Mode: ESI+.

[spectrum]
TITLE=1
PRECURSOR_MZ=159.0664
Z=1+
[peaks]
41.0374 [100] C3H5+ (C4H6O4 lost)
43.0172 [24] C2H3O+ (C5H8O3 lost)
43.0528 [7]
51.0218 [9] C4H3+ (C3H8O4 lost)
53.0377 [17] C4H5+ (C3H6O4 lost)
55.0166 [43] C3H3O+ (C4H8O3 lost)
57.0321 [14] C3H5O+ (C4H6O3 lost)
65.0381 [37] C5H5+ (C2H6O4 lost)
66.0456 [14]
67.0175 [5] C4H3O+ (C3H8O3 lost)
67.0532 [35] C5H7+ (C2H4O4 lost)
71.0123 [4] C3H3O2+ (C4H8O2 lost)
77.0379 [9] C6H5+ (CH6O4 lost)
83.0124 [14] C4H3O2+ (C3H8O2 lost)
111.0435 [4] C6H7O2+ (CH4O2 lost)
ID: C7H11O4+; most likely C7H10O4 as [M+H]+. No structure assigned. Retention 1.3 min.

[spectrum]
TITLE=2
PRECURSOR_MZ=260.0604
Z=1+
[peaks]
58.9949 [5] C2H3S+
73.0087 [8]
82.0638 [8] C5H8N+ (C5H6O5S lost)
86.0037 [11]
86.0956 [10]
96.0453 [4]
104.9977 [6]
110.0584 [24] C6H8NO+ (C4H6O4S lost)
116.0693 [4] C5H10NO2+ (C5H4O3S lost)
126.0536 [8] C6H8NO2+ (C4H6O3S lost)
139.0206 [7] C7H7OS+ (C3H7NO4 lost)
139.0370 [11] C7H7O3+ (C3H7NO2S lost)
140.0522 [12] C7H10NS+ (C3H4O5 lost)
142.0312 [17] C6H8NOS+ (C4H6O4 lost)
150.0377 [8] C4H8NO5+ (C6H6S lost)
162.0555 [9]
167.0119 [6]
168.0464 [35] C8H10NOS+ (C2H4O4 lost)
170.0265 [21] C7H8NO2S+ (C3H6O3 lost)
178.0322 [18]
180.0483 [7]
187.0369 [8]
196.0414 [100] C9H10NO2S+ (CH2O2 + H2O lost)
214.0518 [18] C9H12NO3S+ (CH2O2 lost)
224.0358 [35] C10H10NO3S+ (2 H2O lost)
242.0479 [58] C10H12NO4S+ (H2O lost)
243.0283 [5]
260.0573 [47] C10H14NO5S+ (precursor)
ID: Ion formula C10H14NO5S+; adduct and structure open. Retention 1.4 min.

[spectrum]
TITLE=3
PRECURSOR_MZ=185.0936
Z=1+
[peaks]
41.0372 [25]
42.0327 [11] C2H4N+ (C6H9NO3 lost)
53.0373 [12] C4H5+ (C4H8N2O3 lost)
55.0163 [22]
55.0522 [10]
58.9419 [4]
60.0432 [44] C2H6NO+ (C6H7NO2 lost)
67.0407 [5]
68.0482 [7] C4H6N+ (C4H7NO3 lost)
70.0647 [100] C4H8N+ (C4H5NO3 lost)
84.0431 [6] C4H6NO+ (C4H7NO2 lost)
153.0630 [9]
ID: C8H13N2O3+; most likely C8H12N2O3 as [M+H]+. No structure assigned. Class: Carboxylic acids and derivatives. Retention 1.3 min.

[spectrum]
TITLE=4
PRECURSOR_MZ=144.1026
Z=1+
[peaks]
44.0485 [9] C2H6N+ (C5H8O2 lost)
55.0534 [10] C4H7+ (C3H7NO2 lost)
56.0489 [5] C3H6N+ (C4H8O2 lost)
74.0223 [21] C2H4NO2+ (C5H10 lost)
81.0691 [46] C6H9+ (CH5NO2 lost)
98.0588 [5] C5H8NO+ (C2H6O lost)
98.0958 [100] C6H12N+ (CH2O2 lost)
144.1007 [6] C7H14NO2+ (precursor)
ID: Ion formula C7H14NO2+; adduct and structure open. Class: Carboxylic acids and derivatives. Retention 1.4 min.

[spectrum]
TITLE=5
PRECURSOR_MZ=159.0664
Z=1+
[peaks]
41.0373 [21] C3H5+ (C4H6O4 lost)
43.0170 [13] C2H3O+ (C5H8O3 lost)
43.0526 [6]
53.0373 [5] C4H5+ (C3H6O4 lost)
55.0166 [29] C3H3O+ (C4H8O3 lost)
57.0323 [41] C3H5O+ (C4H6O3 lost)
65.0377 [16] C5H5+ (C2H6O4 lost)
67.0531 [100] C5H7+ (C2H4O4 lost)
71.0481 [32] C4H7O+ (C3H4O3 lost)
77.0377 [5] C6H5+ (CH6O4 lost)
83.0116 [9] C4H3O2+ (C3H8O2 lost)
85.0278 [80] C4H5O2+ (C3H6O2 lost)
95.0484 [45] C6H7O+ (CH2O2 + H2O lost)
112.0506 [4]
113.0587 [18] C6H9O2+ (CH2O2 lost)
123.0426 [22] C7H7O2+ (2 H2O lost)
141.0538 [5] C7H9O3+ (H2O lost)
ID: C7H11O4+; most likely C7H10O4 as [M+H]+. No structure assigned. Retention 1.4 min.

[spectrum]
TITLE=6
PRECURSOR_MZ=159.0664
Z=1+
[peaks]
41.0373 [100] C3H5+ (C4H6O4 lost)
43.0165 [36] C2H3O+ (C5H8O3 lost)
51.0222 [8] C4H3+ (C3H8O4 lost)
53.0005 [5]
55.0163 [22]
55.0521 [5]
65.0380 [38] C5H5+ (C2H6O4 lost)
67.0537 [20] C5H7+ (C2H4O4 lost)
71.0113 [6] C3H3O2+ (C4H8O2 lost)
71.0484 [4] C4H7O+ (C3H4O3 lost)
83.0122 [15] C4H3O2+ (C3H8O2 lost)
ID: C7H11O4+; most likely C7H10O4 as [M+H]+. No structure assigned. Retention 1.4 min.

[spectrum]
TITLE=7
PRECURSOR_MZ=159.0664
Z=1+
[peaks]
41.0375 [22] C3H5+ (C4H6O4 lost)
43.0166 [13] C2H3O+ (C5H8O3 lost)
43.0527 [9]
45.0325 [4] C2H5O+ (C5H6O3 lost)
53.0376 [5] C4H5+ (C3H6O4 lost)
55.0173 [11] C3H3O+ (C4H8O3 lost)
57.0321 [40] C3H5O+ (C4H6O3 lost)
57.0682 [4]
65.0371 [13] C5H5+ (C2H6O4 lost)
67.0534 [100] C5H7+ (C2H4O4 lost)
69.0328 [5] C4H5O+ (C3H6O3 lost)
71.0480 [34] C4H7O+ (C3H4O3 lost)
85.0277 [66] C4H5O2+ (C3H6O2 lost)
95.0487 [42] C6H7O+ (CH2O2 + H2O lost)
113.0587 [14] C6H9O2+ (CH2O2 lost)
123.0423 [10] C7H7O2+ (2 H2O lost)
141.0534 [4] C7H9O3+ (H2O lost)
ID: Ion formula C7H11O4+; adduct and structure open. Retention 1.4 min.

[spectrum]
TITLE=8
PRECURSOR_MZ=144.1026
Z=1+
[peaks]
41.0372 [11]
42.0327 [12] C2H4N+ (C5H10O2 lost)
44.0484 [19] C2H6N+ (C5H8O2 lost)
55.0163 [9]
55.0533 [100] C4H7+ (C3H7NO2 lost)
56.0488 [13] C3H6N+ (C4H8O2 lost)
70.0651 [6] C4H8N+ (C3H6O2 lost)
74.0220 [6]
79.0532 [21] C6H7+ (CH7NO2 lost)
81.0691 [71] C6H9+ (CH5NO2 lost)
98.0589 [18] C5H8NO+ (C2H6O lost)
98.0958 [56] C6H12N+ (CH2O2 lost)
113.0288 [7]
126.0377 [5]
ID: Ion formula C7H14NO2+; adduct and structure open. Class: Carboxylic acids and derivatives. Retention 1.4 min.

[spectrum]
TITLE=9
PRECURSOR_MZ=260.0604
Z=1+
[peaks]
42.0328 [4] C2H4N+
44.0483 [5] C2H6N+
110.0588 [14] C6H8NO+ (C4H6O4S lost)
111.0433 [11] C6H7O2+ (C4H7NO3S lost)
126.0368 [4] C6H8NS+ (C4H6O5 lost)
139.0374 [11] C7H7O3+ (C3H7NO2S lost)
140.0517 [7] C7H10NS+ (C3H4O5 lost)
142.0317 [13] C6H8NOS+ (C4H6O4 lost)
150.0350 [5]
150.0535 [7] C8H8NO2+ (C2H6O3S lost)
152.0515 [9] C8H10NS+ (C2H4O5 lost)
168.0468 [72] C8H10NOS+ (C2H4O4 lost)
170.0267 [46] C7H8NO2S+ (C3H6O3 lost)
178.0317 [24] C9H8NOS+ (CH6O4 lost)
186.0576 [8] C8H12NO2S+ (C2H2O3 lost)
196.0417 [100] C9H10NO2S+ (CH2O2 + H2O lost)
197.0483 [4]
198.0199 [5] C8H8NO3S+ (C2H6O2 lost)
213.0440 [9]
214.0527 [29] C9H12NO3S+ (CH2O2 lost)
224.0367 [39] C10H10NO3S+ (2 H2O lost)
242.0477 [52] C10H12NO4S+ (H2O lost)
260.0583 [42] C10H14NO5S+ (precursor)
ID: Ion formula C10H14NO5S+; adduct and structure open. Retention 1.4 min.

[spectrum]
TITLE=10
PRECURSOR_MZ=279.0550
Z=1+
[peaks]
93.0319 [5] C6H5O+ (C4H10O6S lost)
111.0430 [22] C6H7O2+ (C4H8O5S lost)
127.0182 [7]
132.9943 [6] C4H5O3S+ (C6H10O4 lost)
139.0380 [100] C7H7O3+ (C3H8O4S lost)
153.0001 [14] C7H5O2S+ (C3H10O5 lost)
157.0487 [70] C7H9O4+ (C3H6O3S lost)
169.0303 [8] C8H9O2S+ (C2H6O5 lost)
171.0110 [67]
189.0206 [24] C7H9O4S+ (C3H6O3 lost)
191.0364 [9] C7H11O4S+ (C3H4O3 lost)
197.0250 [13] C9H9O3S+ (CH6O4 lost)
215.0371 [20]
233.0475 [79] C9H13O5S+ (CH2O2 lost)
279.0530 [92] C10H15O7S+ (precursor)
ID: C10H15O7S+; most likely C10H14O7S as [M+H]+. No structure assigned. Retention 1.4 min.
Structure candidates for C10H14O7S [M+H]+, most likely first: 0.09 O=C(O)C(O)CSCC1=CC(O)C(O)C(O)C1=O (in silico); 0.04 O=C(O)C(O)CSCC1C(=O)C(O)CC1C(=O)O (in silico); 0.87 not listed

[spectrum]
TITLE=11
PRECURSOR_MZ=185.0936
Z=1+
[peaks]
41.0376 [11] C3H5+ (C5H8N2O3 lost)
42.0328 [11] C2H4N+ (C6H9NO3 lost)
53.0374 [7] C4H5+ (C4H8N2O3 lost)
60.0431 [20] C2H6NO+ (C6H7NO2 lost)
67.0534 [7] C5H7+ (C3H6N2O3 lost)
70.0644 [100] C4H8N+ (C4H5NO3 lost)
81.0320 [5] C5H5O+ (C3H8N2O2 lost)
111.0564 [4]
122.9737 [6]
137.0712 [5]
139.0863 [8] C7H11N2O+ (CH2O2 lost)
142.0376 [5]
185.0919 [4] C8H13N2O3+ (precursor)
ID: C8H13N2O3+; most likely C8H12N2O3 as [M+H]+. No structure assigned. Class: Carboxylic acids and derivatives. Retention 1.3 min.

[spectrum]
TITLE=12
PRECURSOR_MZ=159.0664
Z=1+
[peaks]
41.0373 [15] C3H5+ (C4H6O4 lost)
43.0171 [19] C2H3O+ (C5H8O3 lost)
43.0527 [6]
53.0374 [6] C4H5+ (C3H6O4 lost)
55.0166 [24] C3H3O+ (C4H8O3 lost)
57.0324 [29] C3H5O+ (C4H6O3 lost)
65.0382 [9] C5H5+ (C2H6O4 lost)
67.0532 [100] C5H7+ (C2H4O4 lost)
71.0482 [23] C4H7O+ (C3H4O3 lost)
77.0380 [6] C6H5+ (CH6O4 lost)
83.0117 [8] C4H3O2+ (C3H8O2 lost)
85.0278 [61] C4H5O2+ (C3H6O2 lost)
95.0486 [45] C6H7O+ (CH2O2 + H2O lost)
113.0586 [14] C6H9O2+ (CH2O2 lost)
123.0429 [14] C7H7O2+ (2 H2O lost)
ID: Ion formula C7H11O4+; adduct and structure open. Retention 1.3 min.

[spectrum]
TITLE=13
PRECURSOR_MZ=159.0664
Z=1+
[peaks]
55.0164 [4]
57.0322 [12] C3H5O+ (C4H6O3 lost)
67.0530 [25] C5H7+ (C2H4O4 lost)
71.0484 [22] C4H7O+ (C3H4O3 lost)
85.0277 [100] C4H5O2+ (C3H6O2 lost)
95.0483 [36] C6H7O+ (CH2O2 + H2O lost)
99.0430 [5] C5H7O2+ (C2H4O2 lost)
113.0587 [22] C6H9O2+ (CH2O2 lost)
123.0431 [35] C7H7O2+ (2 H2O lost)
141.0538 [73] C7H9O3+ (H2O lost)
159.0647 [23] C7H11O4+ (precursor)
ID: C7H11O4+; most likely C7H10O4 as [M+H]+. No structure assigned. Retention 1.4 min.

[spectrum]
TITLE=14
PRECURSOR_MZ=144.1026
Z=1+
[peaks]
41.0371 [5]
42.0328 [20] C2H4N+ (C5H10O2 lost)
44.0485 [14] C2H6N+ (C5H8O2 lost)
53.0376 [20] C4H5+ (C3H9NO2 lost)
55.0164 [7]
55.0529 [100] C4H7+ (C3H7NO2 lost)
56.0488 [5] C3H6N+ (C4H8O2 lost)
61.9758 [5]
77.0376 [12] C6H5+ (CH9NO2 lost)
79.0528 [9] C6H7+ (CH7NO2 lost)
81.0688 [8] C6H9+ (CH5NO2 lost)
83.0728 [5]
112.0208 [10]
113.0289 [4]
ID: Ion formula C7H14NO2+; adduct and structure open. Retention 1.4 min.

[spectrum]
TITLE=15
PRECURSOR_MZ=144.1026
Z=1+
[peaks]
42.0327 [5] C2H4N+ (C5H10O2 lost)
44.0484 [15] C2H6N+ (C5H8O2 lost)
53.0375 [4] C4H5+ (C3H9NO2 lost)
55.0165 [5] C3H3O+ (C4H11NO lost)
55.0531 [100] C4H7+ (C3H7NO2 lost)
56.0486 [16] C3H6N+ (C4H8O2 lost)
74.0225 [15] C2H4NO2+ (C5H10 lost)
79.0531 [13] C6H7+ (CH7NO2 lost)
81.0692 [58] C6H9+ (CH5NO2 lost)
98.0588 [5] C5H8NO+ (C2H6O lost)
98.0960 [40] C6H12N+ (CH2O2 lost)
113.0289 [13]
ID: Ion formula C7H14NO2+; adduct and structure open. Class: Carboxylic acids and derivatives. Retention 1.4 min.

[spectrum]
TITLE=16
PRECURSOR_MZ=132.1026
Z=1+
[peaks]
40.9862 [9]
41.0373 [23] C3H5+ (C3H9NO2 lost)
42.0327 [7] C2H4N+ (C4H10O2 lost)
43.0533 [34] C3H7+ (C3H7NO2 lost)
44.0484 [100] C2H6N+ (C4H8O2 lost)
46.9862 [12]
55.0538 [11] C4H7+ (C2H7NO2 lost)
56.0295 [6]
56.0495 [6] C3H6N+ (C3H8O2 lost)
56.9632 [8]
58.0405 [4]
77.0377 [6]
82.0143 [4]
86.0478 [7]
ID: C6H14NO2+; most likely C6H13NO2 as [M+H]+. No structure assigned. Class: Carboxylic acids and derivatives. Retention 1.3 min.
Structure candidates for C6H13NO2 [M+H]+, most likely first: 0.46 Leucine, CC(C)CC(N)C(=O)O; 0.54 not listed

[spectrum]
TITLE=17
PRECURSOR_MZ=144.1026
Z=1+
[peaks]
41.0372 [21]
43.0167 [12] C2H3O+ (C5H11NO lost)
43.0527 [16]
44.0483 [33] C2H6N+ (C5H8O2 lost)
53.0373 [22] C4H5+ (C3H9NO2 lost)
55.0534 [100] C4H7+ (C3H7NO2 lost)
56.0499 [6] C3H6N+ (C4H8O2 lost)
59.0483 [10] C3H7O+ (C4H7NO lost)
65.0370 [8]
66.0455 [14]
74.9350 [12]
77.0377 [6] C6H5+ (CH9NO2 lost)
79.0538 [13] C6H7+ (CH7NO2 lost)
82.0643 [16] C5H8N+ (C2H6O2 lost)
86.0168 [6]
113.0278 [8]
ID: Ion formula C7H14NO2+; adduct and structure open. Retention 1.4 min.

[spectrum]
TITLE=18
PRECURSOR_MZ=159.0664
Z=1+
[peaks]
43.0170 [5]
57.0324 [11] C3H5O+ (C4H6O3 lost)
67.0531 [25] C5H7+ (C2H4O4 lost)
71.0483 [26] C4H7O+ (C3H4O3 lost)
85.0279 [100] C4H5O2+ (C3H6O2 lost)
95.0485 [53] C6H7O+ (CH2O2 + H2O lost)
99.0430 [5]
113.0588 [37] C6H9O2+ (CH2O2 lost)
123.0433 [49] C7H7O2+ (2 H2O lost)
141.0538 [89] C7H9O3+ (H2O lost)
159.0645 [33] C7H11O4+ (precursor)
ID: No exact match. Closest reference: adipic acid, O=C(O)CCCCC(=O)O ([M+H]+ 147.0652), shifted by +12.0000 (+C). Formula C7H10O4, [M+H]+. The link is tentative. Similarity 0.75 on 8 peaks. Retention 1.3 min.

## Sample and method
Species: Aspergillus parvulus
Instrument: 6545 Q-TOF LC/MS
Sample: setting: agar plate screening; medium: potato dextrose agar; strain: IBT 22039
Project: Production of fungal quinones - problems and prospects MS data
